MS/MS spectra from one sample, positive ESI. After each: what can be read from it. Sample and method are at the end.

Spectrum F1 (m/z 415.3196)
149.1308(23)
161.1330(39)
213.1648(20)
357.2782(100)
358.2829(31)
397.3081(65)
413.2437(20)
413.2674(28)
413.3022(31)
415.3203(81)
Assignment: Ion formula C27H43O3+; adduct and structure open. Estimated probability 1.00. Observed at 5.8 min.
Fragment ions: m/z 161.1330 C12H17+; m/z 213.1648 C16H21+; m/z 357.2782 C24H37O2+ (C3H6O lost); m/z 397.3081 C27H41O2+ (H2O lost); m/z 415.3203 precursor

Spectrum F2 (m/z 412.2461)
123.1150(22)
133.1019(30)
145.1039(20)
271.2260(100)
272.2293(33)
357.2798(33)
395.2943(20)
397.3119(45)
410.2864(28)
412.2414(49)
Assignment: Level 3: LPE 13:0 | C18H38NO7P | [M+H]+. Observed at 6.0 min.
Fragment ions: m/z 133.1019 C10H13+; m/z 271.2260 C16H31O3+ (C2H8NO4P lost); m/z 412.2414 precursor

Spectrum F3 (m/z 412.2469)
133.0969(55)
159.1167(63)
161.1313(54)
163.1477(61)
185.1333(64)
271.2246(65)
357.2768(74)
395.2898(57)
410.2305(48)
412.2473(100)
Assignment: lysophosphatidylethanolamine; LPE 13:0; C18H38NO7P; [M+H]+. Observed at 6.1 min.
Fragment ions: m/z 159.1167 C12H15+; m/z 163.1477 C12H19+; m/z 185.1333 C14H17+; m/z 412.2473 precursor

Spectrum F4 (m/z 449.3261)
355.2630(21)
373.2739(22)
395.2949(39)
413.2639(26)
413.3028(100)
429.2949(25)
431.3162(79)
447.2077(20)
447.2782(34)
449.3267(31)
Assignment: Ion formula C27H45O5+; adduct and structure open. Estimated probability 0.92. Observed at 6.2 min.
Fragment ions: m/z 355.2630 C24H35O2+ (C3H10O3 lost); m/z 373.2739 C24H37O3+ (C3H8O2 lost); m/z 395.2949 C27H39O2+ (3 H2O lost); m/z 413.3028 C27H41O3+ (2 H2O lost); m/z 431.3162 C27H43O4+ (H2O lost); m/z 449.3267 precursor

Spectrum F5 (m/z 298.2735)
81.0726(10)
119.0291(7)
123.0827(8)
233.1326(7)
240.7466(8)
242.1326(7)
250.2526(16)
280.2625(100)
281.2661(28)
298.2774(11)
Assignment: Ion formula C18H36NO2+; adduct and structure open. Estimated probability 0.99. Observed at 6.3 min.
Fragment ions: m/z 250.2526 C17H32N+ (CH4O2 lost); m/z 280.2625 C18H34NO+ (H2O lost); m/z 298.2774 precursor

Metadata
Organism or sample type: Mus musculus
Instrument: maXis
Preparation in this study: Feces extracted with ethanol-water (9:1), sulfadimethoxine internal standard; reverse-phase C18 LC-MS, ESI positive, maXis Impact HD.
Time: 5 months
Treatment: high-fat diet
Antibiotics: none
Material: feces
Strain: FVB
Method: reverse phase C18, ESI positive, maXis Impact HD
Extract: ethanol-water (9:1)
Health: NASH driven HCC, TGFbrko
Project: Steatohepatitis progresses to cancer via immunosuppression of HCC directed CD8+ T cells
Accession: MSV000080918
